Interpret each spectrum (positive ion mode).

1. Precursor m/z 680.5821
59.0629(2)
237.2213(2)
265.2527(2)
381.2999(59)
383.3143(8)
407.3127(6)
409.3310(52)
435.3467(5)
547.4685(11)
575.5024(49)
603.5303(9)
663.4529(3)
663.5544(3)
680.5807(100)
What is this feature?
[M+NH4]+ of TG 38:2, C41H74O6 (rule-based lipid annotation). tR 511 s.
Fragment ions: m/z 680.5807 C41H78NO6+ precursor | m/z 663.5544 C41H75O6+ (loss of NH3) | m/z 575.5024 C37H67O4+ (loss of C4H11NO2) | m/z 435.3467 C27H47O4+ | m/z 409.3310 C25H45O4+ | m/z 383.3143 C23H43O4+ | m/z 381.2999 C23H41O4+ | m/z 265.2527 C18H33O+

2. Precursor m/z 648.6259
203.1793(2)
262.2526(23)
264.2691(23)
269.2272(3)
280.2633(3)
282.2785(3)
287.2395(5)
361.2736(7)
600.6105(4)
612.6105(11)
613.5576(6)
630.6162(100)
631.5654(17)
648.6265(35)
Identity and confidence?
C42H82NO3+; most likely C42H81NO3 as [M+H]+. No structure assigned. (p = 1.00). tR 515 s.
Fragment ions: m/z 648.6265 C42H82NO3+ precursor | m/z 630.6162 C42H80NO2+ (loss of H2O) | m/z 612.6105 C42H78NO+ (loss of 2 H2O) | m/z 264.2691 C18H34N+ | m/z 262.2526 C18H32N+

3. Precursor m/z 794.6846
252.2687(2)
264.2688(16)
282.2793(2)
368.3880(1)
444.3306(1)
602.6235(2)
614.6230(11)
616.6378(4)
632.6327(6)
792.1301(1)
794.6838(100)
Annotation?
C48H92NO7+; most likely C48H93NO8 as [M+H-H2O]+. No structure assigned. (p = 0.99). tR 503 s.
Fragment ions: m/z 794.6838 C48H92NO7+ precursor | m/z 632.6327 C42H82NO2+ (loss of C6H10O5) | m/z 616.6378 C42H82NO+ (loss of C6H10O6) | m/z 614.6230 C42H80NO+ (loss of C6H12O6) | m/z 602.6235 C41H80NO+ (loss of C7H12O6) | m/z 368.3880 C24H50NO+ | m/z 282.2793 C18H36NO+ | m/z 264.2688 C18H34N+ | m/z 252.2687 C17H34N+

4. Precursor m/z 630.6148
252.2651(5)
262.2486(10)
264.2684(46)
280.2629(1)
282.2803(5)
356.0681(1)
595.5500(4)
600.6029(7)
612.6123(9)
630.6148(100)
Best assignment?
Ion formula C42H80NO2+; adduct and structure open. (p = 1.00). tR 514 s.
Fragment ions: m/z 630.6148 C42H80NO2+ precursor | m/z 612.6123 C42H78NO+ (loss of H2O) | m/z 282.2803 C18H36NO+ | m/z 264.2684 C18H34N+

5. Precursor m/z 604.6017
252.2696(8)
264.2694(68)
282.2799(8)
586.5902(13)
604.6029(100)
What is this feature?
[M+H-H2O]+ of Cer 18:1;O2/22:0, C40H79NO3 (rule-based lipid annotation). tR 478 s.
Fragment ions: m/z 604.6029 C40H78NO2+ precursor | m/z 586.5902 C40H76NO+ (loss of H2O) | m/z 282.2799 C18H36NO+ | m/z 264.2694 C18H34N+ | m/z 252.2696 C17H34N+

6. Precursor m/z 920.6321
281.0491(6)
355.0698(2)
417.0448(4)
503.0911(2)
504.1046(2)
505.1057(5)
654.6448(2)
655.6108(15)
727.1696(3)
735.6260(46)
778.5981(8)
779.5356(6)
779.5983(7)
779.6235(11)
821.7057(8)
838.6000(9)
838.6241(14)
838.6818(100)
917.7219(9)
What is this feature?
PS 46:6, C52H90NO10P, [M+H]+; phosphatidylserine by its class-specific fragments. tR 472 s.
Fragment ions: m/z 838.6000 C47H85NO9P+ (loss of C5H6O) | m/z 779.6235 C50H83O6+ (loss of C2H8NO4P) | m/z 779.5983 C46H84O7P+ (loss of C6H7NO3)

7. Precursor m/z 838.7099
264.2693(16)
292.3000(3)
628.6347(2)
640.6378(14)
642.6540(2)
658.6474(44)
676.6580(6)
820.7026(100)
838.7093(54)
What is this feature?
C50H96NO8+; most likely C50H95NO8 as [M+H]+. No structure assigned. (p = 0.99). tR 504 s.
Fragment ions: m/z 838.7093 C50H96NO8+ precursor | m/z 820.7026 C50H94NO7+ (loss of H2O) | m/z 676.6580 C44H86NO3+ (loss of C6H10O5) | m/z 658.6474 C44H84NO2+ (loss of C6H12O6) | m/z 640.6378 C44H82NO+ (loss of C6H14O7) | m/z 264.2693 C18H34N+

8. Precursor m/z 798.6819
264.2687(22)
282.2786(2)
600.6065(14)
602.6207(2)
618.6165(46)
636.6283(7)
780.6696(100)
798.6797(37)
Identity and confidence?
C47H92NO8+; most likely C47H91NO8 as [M+H]+. No structure assigned. (p = 1.00). tR 492 s.
Fragment ions: m/z 798.6797 C47H92NO8+ precursor | m/z 780.6696 C47H90NO7+ (loss of H2O) | m/z 636.6283 C41H82NO3+ (loss of C6H10O5) | m/z 618.6165 C41H80NO2+ (loss of C6H12O6) | m/z 600.6065 C41H78NO+ (loss of C6H14O7) | m/z 264.2687 C18H34N+

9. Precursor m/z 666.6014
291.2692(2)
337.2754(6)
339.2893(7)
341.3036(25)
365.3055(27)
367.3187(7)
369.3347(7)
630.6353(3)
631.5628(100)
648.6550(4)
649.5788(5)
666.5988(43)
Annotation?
Lipid: DG 18:0_20:2 (C41H76O5, [M+NH4]+). tR 517 s.
Fragment ions: m/z 666.5988 C41H80NO5+ precursor | m/z 649.5788 C41H77O5+ (loss of NH3) | m/z 369.3347 C23H45O3+ | m/z 365.3055 C23H41O3+ | m/z 341.3036 C21H41O3+ | m/z 339.2893 C21H39O3+ | m/z 337.2754 C21H37O3+

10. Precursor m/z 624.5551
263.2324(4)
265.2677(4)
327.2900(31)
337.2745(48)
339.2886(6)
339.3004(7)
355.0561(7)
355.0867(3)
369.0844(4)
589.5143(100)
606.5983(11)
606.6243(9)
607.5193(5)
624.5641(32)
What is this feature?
Lipid: DG 17:0_18:2 (C38H70O5, [M+NH4]+). Chain lengths come from the fragments; sn-positions and double-bond positions are open. tR 475 s.
Fragment ions: m/z 624.5641 C38H74NO5+ precursor | m/z 339.2886 C21H39O3+ | m/z 337.2745 C21H37O3+ | m/z 327.2900 C20H39O3+

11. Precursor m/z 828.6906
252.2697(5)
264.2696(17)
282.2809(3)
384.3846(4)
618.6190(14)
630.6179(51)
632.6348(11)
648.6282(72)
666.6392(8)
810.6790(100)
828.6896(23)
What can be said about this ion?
C48H94NO9+; most likely C48H93NO9 as [M+H]+. No structure assigned. Likely class: Sphingolipids. (p = 1.00). tR 496 s.
Fragment ions: m/z 828.6896 C48H94NO9+ precursor | m/z 810.6790 C48H92NO8+ (loss of H2O) | m/z 666.6392 C42H84NO4+ (loss of C6H10O5) | m/z 648.6282 C42H82NO3+ (loss of C6H12O6) | m/z 632.6348 C42H82NO2+ (loss of C6H12O7) | m/z 630.6179 C42H80NO2+ (loss of C6H14O7) | m/z 618.6190 C41H80NO2+ | m/z 384.3846 C24H50NO2+ | m/z 264.2696 C18H34N+ | m/z 252.2697 C17H34N+

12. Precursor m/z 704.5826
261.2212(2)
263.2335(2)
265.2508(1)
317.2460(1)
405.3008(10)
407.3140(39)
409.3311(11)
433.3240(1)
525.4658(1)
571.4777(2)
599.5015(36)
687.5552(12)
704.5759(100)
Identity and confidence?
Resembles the [M+NH4]+ spectrum of DG 36:4 (m/z 634.5405); the precursor differs by +C4H6O. So [M+NH4]+ of C43H74O6. The formula is firmer than the structure. tR 501 s.
Fragment ions: m/z 704.5759 C43H78NO6+ precursor | m/z 687.5552 C43H75O6+ (loss of NH3) | m/z 599.5015 C39H67O4+ (loss of C4H11NO2) | m/z 525.4658 C36H61O2+ (loss of C7H17NO4) | m/z 409.3311 C25H45O4+ | m/z 407.3140 C25H43O4+ | m/z 405.3008 C25H41O4+ | m/z 317.2460 C21H33O2+ | m/z 261.2212 C18H29O+

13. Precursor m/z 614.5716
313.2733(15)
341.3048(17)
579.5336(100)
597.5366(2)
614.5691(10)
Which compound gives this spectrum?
Best ion formula, uncertain: C37H76NO5+. tR 509 s.
Fragment ions: m/z 614.5691 C37H76NO5+ precursor | m/z 579.5336 C37H71O4+ (loss of H2O + NH3) | m/z 341.3048 C21H41O3+ | m/z 313.2733 C19H37O3+

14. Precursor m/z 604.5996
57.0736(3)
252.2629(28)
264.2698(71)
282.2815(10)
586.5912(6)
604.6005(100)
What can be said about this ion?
Ion formula C40H78NO2+; adduct and structure open. (p = 1.00). tR 514 s.
Fragment ions: m/z 604.6005 C40H78NO2+ precursor | m/z 586.5912 C40H76NO+ (loss of H2O) | m/z 264.2698 C18H34N+

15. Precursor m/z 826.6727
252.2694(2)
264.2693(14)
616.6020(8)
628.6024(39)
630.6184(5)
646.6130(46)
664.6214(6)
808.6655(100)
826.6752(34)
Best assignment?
C48H92NO9+; most likely C48H91NO9 as [M+H]+. No structure assigned. (p = 0.99). tR 469 s.
Fragment ions: m/z 826.6752 C48H92NO9+ precursor | m/z 808.6655 C48H90NO8+ (loss of H2O) | m/z 664.6214 C42H82NO4+ (loss of C6H10O5) | m/z 646.6130 C42H80NO3+ (loss of C6H12O6) | m/z 630.6184 C42H80NO2+ (loss of C6H12O7) | m/z 628.6024 C42H78NO2+ (loss of C6H14O7) | m/z 616.6020 C41H78NO2+ | m/z 264.2693 C18H34N+

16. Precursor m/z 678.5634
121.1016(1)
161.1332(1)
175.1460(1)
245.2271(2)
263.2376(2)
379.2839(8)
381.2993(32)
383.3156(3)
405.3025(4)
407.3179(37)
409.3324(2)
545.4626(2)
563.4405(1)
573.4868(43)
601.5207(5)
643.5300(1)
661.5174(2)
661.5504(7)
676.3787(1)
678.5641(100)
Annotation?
Level 3: TG 38:3 | C41H72O6 | [M+NH4]+. tR 494 s.
Fragment ions: m/z 678.5641 C41H76NO6+ precursor | m/z 601.5207 C39H69O4+ (loss of C2H7NO2) | m/z 573.4868 C37H65O4+ (loss of C4H11NO2) | m/z 409.3324 C25H45O4+ | m/z 407.3179 C25H43O4+ | m/z 405.3025 C25H41O4+ | m/z 383.3156 C23H43O4+ | m/z 381.2993 C23H41O4+ | m/z 379.2839 C23H39O4+ | m/z 263.2376 C18H31O+ | m/z 245.2271 C18H29+

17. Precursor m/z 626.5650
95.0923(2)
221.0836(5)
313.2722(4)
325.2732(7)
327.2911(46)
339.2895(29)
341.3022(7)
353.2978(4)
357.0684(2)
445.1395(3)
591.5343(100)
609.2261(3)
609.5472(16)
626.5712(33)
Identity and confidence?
C38H76NO5+; most likely C38H72O5 as [M+NH4]+. No structure assigned. (p = 1.00). tR 496 s.
Fragment ions: m/z 626.5712 C38H76NO5+ precursor | m/z 609.5472 C38H73O5+ (loss of NH3) | m/z 591.5343 C38H71O4+ (loss of H2O + NH3) | m/z 339.2895 C21H39O3+ | m/z 327.2911 C20H39O3+ | m/z 325.2732 C20H37O3+

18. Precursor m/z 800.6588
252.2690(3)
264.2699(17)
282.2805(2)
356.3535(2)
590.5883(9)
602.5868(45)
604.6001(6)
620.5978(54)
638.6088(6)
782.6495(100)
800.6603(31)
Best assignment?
C46H90NO9+; most likely C46H89NO9 as [M+H]+. No structure assigned. Likely class: Fatty Acyls. (p = 1.00). tR 468 s.
Fragment ions: m/z 800.6603 C46H90NO9+ precursor | m/z 782.6495 C46H88NO8+ (loss of H2O) | m/z 638.6088 C40H80NO4+ (loss of C6H10O5) | m/z 620.5978 C40H78NO3+ (loss of C6H12O6) | m/z 604.6001 C40H78NO2+ (loss of C6H12O7) | m/z 602.5868 C40H76NO2+ (loss of C6H14O7) | m/z 590.5883 C39H76NO2+ | m/z 264.2699 C18H34N+

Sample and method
Run type: pooled QC
Method: positive ion mode
Project: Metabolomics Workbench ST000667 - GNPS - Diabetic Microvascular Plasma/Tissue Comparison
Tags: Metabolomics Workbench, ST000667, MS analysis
